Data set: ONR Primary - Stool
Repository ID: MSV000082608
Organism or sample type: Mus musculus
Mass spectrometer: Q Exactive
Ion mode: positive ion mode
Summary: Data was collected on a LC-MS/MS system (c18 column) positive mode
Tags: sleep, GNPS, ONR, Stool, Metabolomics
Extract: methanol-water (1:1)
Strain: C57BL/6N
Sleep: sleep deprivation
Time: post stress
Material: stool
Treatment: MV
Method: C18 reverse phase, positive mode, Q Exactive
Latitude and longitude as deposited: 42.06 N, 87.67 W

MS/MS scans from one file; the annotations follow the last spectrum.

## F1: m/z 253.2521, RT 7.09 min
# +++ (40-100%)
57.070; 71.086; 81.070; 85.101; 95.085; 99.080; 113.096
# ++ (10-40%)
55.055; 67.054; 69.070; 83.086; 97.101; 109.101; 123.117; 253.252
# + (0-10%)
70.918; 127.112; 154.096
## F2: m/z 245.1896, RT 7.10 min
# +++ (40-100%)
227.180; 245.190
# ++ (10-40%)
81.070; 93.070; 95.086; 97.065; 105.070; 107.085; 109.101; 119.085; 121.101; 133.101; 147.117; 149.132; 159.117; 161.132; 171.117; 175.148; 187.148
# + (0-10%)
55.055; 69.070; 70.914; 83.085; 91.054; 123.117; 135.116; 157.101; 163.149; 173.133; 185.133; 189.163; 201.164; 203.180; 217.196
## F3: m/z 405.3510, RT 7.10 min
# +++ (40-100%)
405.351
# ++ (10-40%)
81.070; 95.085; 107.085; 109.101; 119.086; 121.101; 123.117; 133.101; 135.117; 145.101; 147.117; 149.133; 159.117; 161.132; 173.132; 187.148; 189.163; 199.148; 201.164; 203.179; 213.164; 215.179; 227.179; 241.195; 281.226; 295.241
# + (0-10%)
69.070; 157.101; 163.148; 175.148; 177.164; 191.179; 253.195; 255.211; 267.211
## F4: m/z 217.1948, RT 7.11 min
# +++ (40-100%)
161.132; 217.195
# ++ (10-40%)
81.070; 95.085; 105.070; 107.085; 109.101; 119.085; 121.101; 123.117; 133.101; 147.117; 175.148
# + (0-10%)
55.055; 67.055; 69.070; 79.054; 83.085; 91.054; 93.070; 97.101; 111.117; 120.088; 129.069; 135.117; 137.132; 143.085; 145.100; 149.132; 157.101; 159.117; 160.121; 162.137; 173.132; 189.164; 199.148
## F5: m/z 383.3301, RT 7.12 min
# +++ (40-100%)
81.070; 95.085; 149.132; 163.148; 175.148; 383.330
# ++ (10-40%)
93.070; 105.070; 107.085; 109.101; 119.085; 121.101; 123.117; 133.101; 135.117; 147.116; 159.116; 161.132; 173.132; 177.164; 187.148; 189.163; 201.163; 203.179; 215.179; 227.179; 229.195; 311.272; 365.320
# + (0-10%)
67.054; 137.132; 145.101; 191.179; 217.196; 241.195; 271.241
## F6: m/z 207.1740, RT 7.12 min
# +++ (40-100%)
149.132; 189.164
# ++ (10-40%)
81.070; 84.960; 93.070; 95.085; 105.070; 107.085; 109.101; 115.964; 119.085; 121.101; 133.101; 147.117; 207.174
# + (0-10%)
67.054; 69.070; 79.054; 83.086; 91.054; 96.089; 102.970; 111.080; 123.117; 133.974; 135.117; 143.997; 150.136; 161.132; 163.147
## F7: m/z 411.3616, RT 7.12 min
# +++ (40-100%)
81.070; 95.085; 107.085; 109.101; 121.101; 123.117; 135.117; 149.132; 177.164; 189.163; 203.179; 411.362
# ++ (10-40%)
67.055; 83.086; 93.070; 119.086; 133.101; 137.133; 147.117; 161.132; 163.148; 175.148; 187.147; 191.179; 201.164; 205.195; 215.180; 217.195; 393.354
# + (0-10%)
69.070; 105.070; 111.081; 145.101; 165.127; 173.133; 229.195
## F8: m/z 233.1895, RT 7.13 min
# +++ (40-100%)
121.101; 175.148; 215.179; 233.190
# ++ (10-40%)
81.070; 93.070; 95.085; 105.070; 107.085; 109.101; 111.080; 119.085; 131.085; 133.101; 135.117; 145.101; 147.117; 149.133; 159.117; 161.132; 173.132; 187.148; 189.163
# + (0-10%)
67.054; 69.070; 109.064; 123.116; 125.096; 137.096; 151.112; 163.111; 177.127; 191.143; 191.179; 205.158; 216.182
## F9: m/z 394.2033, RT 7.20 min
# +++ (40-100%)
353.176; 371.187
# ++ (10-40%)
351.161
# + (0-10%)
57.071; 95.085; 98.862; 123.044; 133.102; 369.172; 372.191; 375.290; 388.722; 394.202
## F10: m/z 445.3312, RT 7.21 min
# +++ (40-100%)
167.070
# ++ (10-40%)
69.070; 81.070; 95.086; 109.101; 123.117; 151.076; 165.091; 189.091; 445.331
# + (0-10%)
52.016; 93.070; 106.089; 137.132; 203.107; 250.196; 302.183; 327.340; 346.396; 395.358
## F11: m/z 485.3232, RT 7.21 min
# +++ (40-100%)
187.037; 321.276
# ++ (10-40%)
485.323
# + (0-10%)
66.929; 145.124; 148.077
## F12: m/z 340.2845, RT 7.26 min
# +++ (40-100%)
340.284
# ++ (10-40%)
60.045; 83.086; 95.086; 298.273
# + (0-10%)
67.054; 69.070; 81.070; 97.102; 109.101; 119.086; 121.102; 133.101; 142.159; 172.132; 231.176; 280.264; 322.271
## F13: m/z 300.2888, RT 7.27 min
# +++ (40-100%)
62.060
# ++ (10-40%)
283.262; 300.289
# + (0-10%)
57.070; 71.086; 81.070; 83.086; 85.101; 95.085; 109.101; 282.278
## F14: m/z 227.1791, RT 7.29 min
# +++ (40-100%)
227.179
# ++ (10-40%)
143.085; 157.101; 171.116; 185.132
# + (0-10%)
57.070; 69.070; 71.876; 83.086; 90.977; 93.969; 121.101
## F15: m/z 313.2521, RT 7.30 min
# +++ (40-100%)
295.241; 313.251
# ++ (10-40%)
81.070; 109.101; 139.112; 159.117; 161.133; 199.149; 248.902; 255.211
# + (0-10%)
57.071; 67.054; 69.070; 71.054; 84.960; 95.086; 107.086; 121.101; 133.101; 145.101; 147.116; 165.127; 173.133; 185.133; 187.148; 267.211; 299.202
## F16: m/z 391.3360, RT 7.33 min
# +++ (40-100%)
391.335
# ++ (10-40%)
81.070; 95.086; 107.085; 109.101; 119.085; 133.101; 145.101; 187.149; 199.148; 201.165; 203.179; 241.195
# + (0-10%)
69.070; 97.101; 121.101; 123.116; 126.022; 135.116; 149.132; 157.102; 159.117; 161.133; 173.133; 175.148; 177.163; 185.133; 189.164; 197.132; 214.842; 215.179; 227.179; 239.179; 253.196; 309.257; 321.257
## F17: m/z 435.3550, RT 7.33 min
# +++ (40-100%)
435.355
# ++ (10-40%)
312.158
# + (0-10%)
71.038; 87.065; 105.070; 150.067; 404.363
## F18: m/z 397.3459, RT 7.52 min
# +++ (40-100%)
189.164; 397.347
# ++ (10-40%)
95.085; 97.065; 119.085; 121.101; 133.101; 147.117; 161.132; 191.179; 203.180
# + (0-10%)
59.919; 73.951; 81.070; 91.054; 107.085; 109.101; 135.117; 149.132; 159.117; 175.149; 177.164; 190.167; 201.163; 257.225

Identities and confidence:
F1 (253.2521): The ion is C17H33O+.
Peak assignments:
- m/z 253.252 C17H33O+ precursor
- m/z 127.112 C8H15O+ (C9H18 lost)
- m/z 123.117 C9H15+ (C8H18O lost)
- m/z 113.096 C7H13O+ (C10H20 lost)
- m/z 109.101 C8H13+ (C9H20O lost)
- m/z 99.080 C6H11O+ (C11H22 lost)
- m/z 97.101 C7H13+ (C10H20O lost)
- m/z 95.085 C7H11+ (C10H22O lost)
- m/z 85.101 C6H13+ (C11H20O lost)
- m/z 83.086 C6H11+ (C11H22O lost)
- m/z 81.070 C6H9+ (C11H24O lost)
- m/z 71.086 C5H11+ (C12H22O lost)
- m/z 69.070 C5H9+ (C12H24O lost)
- m/z 67.054 C5H7+ (C12H26O lost)
- m/z 57.070 C4H9+ (C13H24O lost)
- m/z 55.055 C4H7+ (C13H26O lost)
F2 (245.1896): The ion is C17H25O+.
Peak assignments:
- m/z 245.190 C17H25O+ precursor
- m/z 227.180 C17H23+ (H2O lost)
- m/z 203.180 C15H23+ (C2H2O lost)
- m/z 201.164 C15H21+ (C2H4O lost)
- m/z 189.163 C14H21+ (C3H4O lost)
- m/z 187.148 C14H19+ (C3H6O lost)
- m/z 185.133 C14H17+ (C3H8O lost)
- m/z 175.148 C13H19+ (C4H6O lost)
- m/z 173.133 C13H17+ (C4H8O lost)
- m/z 171.117 C13H15+ (C4H10O lost)
- m/z 163.149 C12H19+ (C5H6O lost)
- m/z 161.132 C12H17+ (C5H8O lost)
- m/z 159.117 C12H15+ (C5H10O lost)
- m/z 157.101 C12H13+ (C5H12O lost)
- m/z 149.132 C11H17+ (C6H8O lost)
- m/z 147.117 C11H15+ (C6H10O lost)
- m/z 135.116 C10H15+ (C7H10O lost)
- m/z 133.101 C10H13+ (C7H12O lost)
- m/z 123.117 C9H15+ (C8H10O lost)
- m/z 121.101 C9H13+ (C8H12O lost)
- m/z 119.085 C9H11+ (C8H14O lost)
- m/z 109.101 C8H13+ (C9H12O lost)
- m/z 107.085 C8H11+ (C9H14O lost)
- m/z 105.070 C8H9+ (C9H16O lost)
- m/z 97.065 C6H9O+ (C11H16 lost)
- m/z 95.086 C7H11+ (C10H14O lost)
- m/z 93.070 C7H9+ (C10H16O lost)
- m/z 91.054 C7H7+ (C10H18O lost)
- m/z 83.085 C6H11+ (C11H14O lost)
- m/z 81.070 C6H9+ (C11H16O lost)
- m/z 69.070 C5H9+ (C12H16O lost)
- m/z 55.055 C4H7+ (C13H18O lost)
F3 (405.3510): The ion is C30H45+.
Peak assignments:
- m/z 405.351 C30H45+ precursor
- m/z 295.241 C22H31+ (C8H14 lost)
- m/z 281.226 C21H29+ (C9H16 lost)
- m/z 267.211 C20H27+ (C10H18 lost)
- m/z 255.211 C19H27+ (C11H18 lost)
- m/z 253.195 C19H25+ (C11H20 lost)
- m/z 241.195 C18H25+ (C12H20 lost)
- m/z 227.179 C17H23+ (C13H22 lost)
- m/z 215.179 C16H23+ (C14H22 lost)
- m/z 213.164 C16H21+ (C14H24 lost)
- m/z 203.179 C15H23+
- m/z 201.164 C15H21+
- m/z 199.148 C15H19+
- m/z 191.179 C14H23+
- m/z 189.163 C14H21+
- m/z 187.148 C14H19+
- m/z 177.164 C13H21+
- m/z 175.148 C13H19+
- m/z 173.132 C13H17+
- m/z 163.148 C12H19+
- m/z 161.132 C12H17+
- m/z 159.117 C12H15+
- m/z 157.101 C12H13+
- m/z 149.133 C11H17+
- m/z 147.117 C11H15+
- m/z 145.101 C11H13+
- m/z 135.117 C10H15+
- m/z 133.101 C10H13+
- m/z 123.117 C9H15+
- m/z 121.101 C9H13+
- m/z 119.086 C9H11+
- m/z 109.101 C8H13+
- m/z 107.085 C8H11+
- m/z 95.085 C7H11+
- m/z 81.070 C6H9+
- m/z 69.070 C5H9+
F4 (217.1948): The ion is C16H25+.
Peak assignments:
- m/z 217.195 C16H25+ precursor
- m/z 189.164 C14H21+ (C2H4 lost)
- m/z 175.148 C13H19+ (C3H6 lost)
- m/z 173.132 C13H17+ (C3H8 lost)
- m/z 161.132 C12H17+ (C4H8 lost)
- m/z 159.117 C12H15+ (C4H10 lost)
- m/z 149.132 C11H17+ (C5H8 lost)
- m/z 147.117 C11H15+ (C5H10 lost)
- m/z 137.132 C10H17+ (C6H8 lost)
- m/z 135.117 C10H15+ (C6H10 lost)
- m/z 133.101 C10H13+ (C6H12 lost)
- m/z 123.117 C9H15+ (C7H10 lost)
- m/z 121.101 C9H13+ (C7H12 lost)
- m/z 119.085 C9H11+ (C7H14 lost)
- m/z 109.101 C8H13+ (C8H12 lost)
- m/z 107.085 C8H11+ (C8H14 lost)
- m/z 105.070 C8H9+ (C8H16 lost)
- m/z 95.085 C7H11+ (C9H14 lost)
- m/z 93.070 C7H9+ (C9H16 lost)
- m/z 91.054 C7H7+ (C9H18 lost)
- m/z 83.085 C6H11+ (C10H14 lost)
- m/z 81.070 C6H9+ (C10H16 lost)
- m/z 79.054 C6H7+ (C10H18 lost)
- m/z 69.070 C5H9+ (C11H16 lost)
- m/z 67.055 C5H7+ (C11H18 lost)
- m/z 55.055 C4H7+ (C12H18 lost)
F5 (383.3301): The ion is C27H43O+. Likely class: Steroids and steroid derivatives.
Peak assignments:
- m/z 383.330 C27H43O+ precursor
- m/z 365.320 C27H41+ (H2O lost)
- m/z 311.272 C23H35+ (C4H8O lost)
- m/z 271.241 C20H31+ (C7H12O lost)
- m/z 241.195 C18H25+ (C9H18O lost)
- m/z 229.195 C17H25+ (C10H18O lost)
- m/z 227.179 C17H23+ (C10H20O lost)
- m/z 217.196 C16H25+ (C11H18O lost)
- m/z 215.179 C16H23+ (C11H20O lost)
- m/z 203.179 C15H23+ (C12H20O lost)
- m/z 201.163 C15H21+ (C12H22O lost)
- m/z 191.179 C14H23+ (C13H20O lost)
- m/z 189.163 C14H21+ (C13H22O lost)
- m/z 187.148 C14H19+ (C13H24O lost)
- m/z 177.164 C13H21+
- m/z 175.148 C13H19+
- m/z 173.132 C13H17+
- m/z 163.148 C12H19+
- m/z 161.132 C12H17+
- m/z 159.116 C12H15+
- m/z 149.132 C11H17+
- m/z 147.116 C11H15+
- m/z 145.101 C11H13+
- m/z 137.132 C10H17+
- m/z 135.117 C10H15+
- m/z 133.101 C10H13+
- m/z 123.117 C9H15+
- m/z 121.101 C9H13+
- m/z 119.085 C9H11+
- m/z 109.101 C8H13+
- m/z 107.085 C8H11+
- m/z 105.070 C8H9+
- m/z 95.085 C7H11+
- m/z 93.070 C7H9+
- m/z 81.070 C6H9+
- m/z 67.054 C5H7+
F6 (207.1740): The ion is C14H23O+.
Structure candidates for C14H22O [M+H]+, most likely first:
- alpha-Irone, CC(=O)C=CC1C(C)=CCC(C)C1(C)C, p=0.10
- none of these, p=0.90
Peak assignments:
- m/z 207.174 C14H23O+ precursor
- m/z 189.164 C14H21+ (H2O lost)
- m/z 161.132 C12H17+ (C2H6O lost)
- m/z 149.132 C11H17+ (C3H6O lost)
- m/z 147.117 C11H15+ (C3H8O lost)
- m/z 135.117 C10H15+ (C4H8O lost)
- m/z 133.101 C10H13+ (C4H10O lost)
- m/z 123.117 C9H15+ (C5H8O lost)
- m/z 121.101 C9H13+ (C5H10O lost)
- m/z 119.085 C9H11+ (C5H12O lost)
- m/z 111.080 C7H11O+ (C7H12 lost)
- m/z 109.101 C8H13+ (C6H10O lost)
- m/z 107.085 C8H11+ (C6H12O lost)
- m/z 105.070 C8H9+ (C6H14O lost)
- m/z 95.085 C7H11+ (C7H12O lost)
- m/z 93.070 C7H9+ (C7H14O lost)
- m/z 81.070 C6H9+ (C8H14O lost)
F7 (411.3616): The ion is C29H47O+. Likely class: Prenol lipids.
Peak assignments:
- m/z 411.362 C29H47O+ precursor
- m/z 229.195 C17H25+ (C12H22O lost)
- m/z 217.195 C16H25+ (C13H22O lost)
- m/z 215.180 C16H23+ (C13H24O lost)
- m/z 205.195 C15H25+
- m/z 203.179 C15H23+
- m/z 201.164 C15H21+
- m/z 191.179 C14H23+
- m/z 189.163 C14H21+
- m/z 187.147 C14H19+
- m/z 177.164 C13H21+
- m/z 175.148 C13H19+
- m/z 173.133 C13H17+
- m/z 165.127 C11H17O+
- m/z 163.148 C12H19+
- m/z 161.132 C12H17+
- m/z 149.132 C11H17+
- m/z 147.117 C11H15+
- m/z 145.101 C11H13+
- m/z 137.133 C10H17+
- m/z 135.117 C10H15+
- m/z 133.101 C10H13+
- m/z 123.117 C9H15+
- m/z 121.101 C9H13+
- m/z 119.086 C9H11+
- m/z 111.081 C7H11O+
- m/z 109.101 C8H13+
- m/z 107.085 C8H11+
- m/z 105.070 C8H9+
- m/z 95.085 C7H11+
- m/z 93.070 C7H9+
- m/z 83.086 C6H11+
- m/z 81.070 C6H9+
- m/z 69.070 C5H9+
- m/z 67.055 C5H7+
F8 (233.1895): The ion is C16H25O+.
Peak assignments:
- m/z 233.190 C16H25O+ precursor
- m/z 215.179 C16H23+ (H2O lost)
- m/z 205.158 C14H21O+ (C2H4 lost)
- m/z 191.179 C14H23+ (C2H2O lost)
- m/z 191.143 C13H19O+ (C3H6 lost)
- m/z 189.163 C14H21+ (C2H4O lost)
- m/z 187.148 C14H19+ (C2H6O lost)
- m/z 177.127 C12H17O+ (C4H8 lost)
- m/z 175.148 C13H19+ (C3H6O lost)
- m/z 173.132 C13H17+ (C3H8O lost)
- m/z 163.111 C11H15O+ (C5H10 lost)
- m/z 161.132 C12H17+ (C4H8O lost)
- m/z 159.117 C12H15+ (C4H10O lost)
- m/z 151.112 C10H15O+ (C6H10 lost)
- m/z 149.133 C11H17+ (C5H8O lost)
- m/z 147.117 C11H15+ (C5H10O lost)
- m/z 145.101 C11H13+ (C5H12O lost)
- m/z 137.096 C9H13O+ (C7H12 lost)
- m/z 135.117 C10H15+ (C6H10O lost)
- m/z 133.101 C10H13+ (C6H12O lost)
- m/z 131.085 C10H11+ (C6H14O lost)
- m/z 125.096 C8H13O+ (C8H12 lost)
- m/z 123.116 C9H15+ (C7H10O lost)
- m/z 121.101 C9H13+ (C7H12O lost)
- m/z 119.085 C9H11+ (C7H14O lost)
- m/z 111.080 C7H11O+ (C9H14 lost)
- m/z 109.101 C8H13+ (C8H12O lost)
- m/z 109.064 C7H9O+ (C9H16 lost)
- m/z 107.085 C8H11+ (C8H14O lost)
- m/z 105.070 C8H9+ (C8H16O lost)
- m/z 95.085 C7H11+ (C9H14O lost)
- m/z 93.070 C7H9+ (C9H16O lost)
- m/z 81.070 C6H9+ (C10H16O lost)
- m/z 69.070 C5H9+ (C11H16O lost)
- m/z 67.054 C5H7+ (C11H18O lost)
F9 (394.2033): Unknown.
F10 (445.3312): The ion is C28H45O4+.
Peak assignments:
- m/z 445.331 C28H45O4+ precursor
- m/z 203.107 C13H15O2+
- m/z 189.091 C12H13O2+
- m/z 167.070 C9H11O3+
- m/z 165.091 C10H13O2+
- m/z 151.076 C9H11O2+
- m/z 137.132 C10H17+
- m/z 123.117 C9H15+
- m/z 109.101 C8H13+
- m/z 95.086 C7H11+
- m/z 93.070 C7H9+
- m/z 81.070 C6H9+
- m/z 69.070 C5H9+
F11 (485.3232): Not annotated.
F12 (340.2845): Likely formula C20H37NO3 ([M+H]+, ion C20H38NO3+). Likely class: Fatty Acyls.
Peak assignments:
- m/z 340.284 C20H38NO3+ precursor
- m/z 298.273 C18H36NO2+ (C2H2O lost)
- m/z 280.264 C18H34NO+ (C2H4O2 lost)
- m/z 142.159 C9H20N+ (C11H18O3 lost)
- m/z 133.101 C10H13+
- m/z 121.102 C9H13+
- m/z 119.086 C9H11+
- m/z 109.101 C8H13+
- m/z 97.102 C7H13+
- m/z 95.086 C7H11+
- m/z 83.086 C6H11+
- m/z 81.070 C6H9+
- m/z 69.070 C5H9+
- m/z 67.054 C5H7+
- m/z 60.045 C2H6NO+
F13 (300.2888): [M+H]+ of Palmitoylethanolamide (C18H37NO2); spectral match. CCCCCCCCCCCCCCCC(=O)NCCO In shorthand, NAE 16:0. Branching and double-bond position are not determined by this spectrum.
Peak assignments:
- m/z 300.289 C18H38NO2+ precursor
- m/z 283.262 C18H35O2+ (NH3 lost)
- m/z 282.278 C18H36NO+ (H2O lost)
- m/z 109.101 C8H13+ (C10H25NO2 lost)
- m/z 95.085 C7H11+
- m/z 85.101 C6H13+
- m/z 83.086 C6H11+
- m/z 81.070 C6H9+
- m/z 71.086 C5H11+
- m/z 62.060 C2H8NO+
- m/z 57.070 C4H9+
F14 (227.1791): The ion is C17H23+.
Peak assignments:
- m/z 227.179 C17H23+ precursor
- m/z 185.132 C14H17+ (C3H6 lost)
- m/z 171.116 C13H15+ (C4H8 lost)
- m/z 157.101 C12H13+ (C5H10 lost)
- m/z 143.085 C11H11+ (C6H12 lost)
- m/z 121.101 C9H13+ (C8H10 lost)
- m/z 83.086 C6H11+ (C11H12 lost)
- m/z 69.070 C5H9+ (C12H14 lost)
- m/z 57.070 C4H9+ (C13H14 lost)
F15 (313.2521): The ion is C22H33O+.
Structure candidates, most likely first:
- CC(C=O)C1CCC2C3=CC=C4CCCCC4(C)C3CCC21C as [M+H]+, p=0.11
- CC(C=O)C1CCC2C3CC=C4CC(O)CCC4(C)C3CCC12C as [M+H-H2O]+, p=0.08
- CC(=O)C1CCC2C3=CC=C4CC(C)CCC4(C)C3CCC12C as [M+H]+, p=0.04
- CC(=O)C1C(C)CC2C3CCC4CC=CCC4(C)C3=CCC21C as [M+H]+, p=0.04
- none of these, p=0.73
Peak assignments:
- m/z 313.251 C22H33O+ precursor
- m/z 295.241 C22H31+ (H2O lost)
- m/z 267.211 C20H27+ (C2H6O lost)
- m/z 255.211 C19H27+ (C3H6O lost)
- m/z 187.148 C14H19+ (C8H14O lost)
- m/z 173.133 C13H17+ (C9H16O lost)
- m/z 165.127 C11H17O+ (C11H16 lost)
- m/z 161.133 C12H17+ (C10H16O lost)
- m/z 159.117 C12H15+ (C10H18O lost)
- m/z 147.116 C11H15+ (C11H18O lost)
- m/z 145.101 C11H13+ (C11H20O lost)
- m/z 139.112 C9H15O+ (C13H18 lost)
- m/z 133.101 C10H13+ (C12H20O lost)
- m/z 121.101 C9H13+ (C13H20O lost)
- m/z 109.101 C8H13+
- m/z 107.086 C8H11+
- m/z 95.086 C7H11+
- m/z 81.070 C6H9+
- m/z 69.070 C5H9+
- m/z 67.054 C5H7+
- m/z 57.071 C4H9+
F16 (391.3360): The ion is C29H43+. Another ion of the same compound would help confirm this.
Peak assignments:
- m/z 391.335 C29H43+ precursor
- m/z 321.257 C24H33+ (C5H10 lost)
- m/z 309.257 C23H33+ (C6H10 lost)
- m/z 253.196 C19H25+ (C10H18 lost)
- m/z 241.195 C18H25+ (C11H18 lost)
- m/z 239.179 C18H23+ (C11H20 lost)
- m/z 227.179 C17H23+ (C12H20 lost)
- m/z 215.179 C16H23+ (C13H20 lost)
- m/z 203.179 C15H23+ (C14H20 lost)
- m/z 201.165 C15H21+ (C14H22 lost)
- m/z 199.148 C15H19+ (C14H24 lost)
- m/z 197.132 C15H17+ (C14H26 lost)
- m/z 189.164 C14H21+
- m/z 187.149 C14H19+
- m/z 185.133 C14H17+
- m/z 177.163 C13H21+
- m/z 175.148 C13H19+
- m/z 173.133 C13H17+
- m/z 161.133 C12H17+
- m/z 159.117 C12H15+
- m/z 157.102 C12H13+
- m/z 149.132 C11H17+
- m/z 145.101 C11H13+
- m/z 135.116 C10H15+
- m/z 133.101 C10H13+
- m/z 123.116 C9H15+
- m/z 121.101 C9H13+
- m/z 119.085 C9H11+
- m/z 109.101 C8H13+
- m/z 107.085 C8H11+
- m/z 97.101 C7H13+
- m/z 95.086 C7H11+
- m/z 81.070 C6H9+
- m/z 69.070 C5H9+
F17 (435.3550): Unknown.
F18 (397.3459): The ion is C28H45O+.
Peak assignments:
- m/z 397.347 C28H45O+ precursor
- m/z 203.180 C15H23+ (C13H22O lost)
- m/z 191.179 C14H23+
- m/z 189.164 C14H21+
- m/z 177.164 C13H21+
- m/z 175.149 C13H19+
- m/z 161.132 C12H17+
- m/z 147.117 C11H15+
- m/z 135.117 C10H15+
- m/z 133.101 C10H13+
- m/z 121.101 C9H13+
- m/z 119.085 C9H11+
- m/z 109.101 C8H13+
- m/z 97.065 C6H9O+
- m/z 95.085 C7H11+
- m/z 81.070 C6H9+
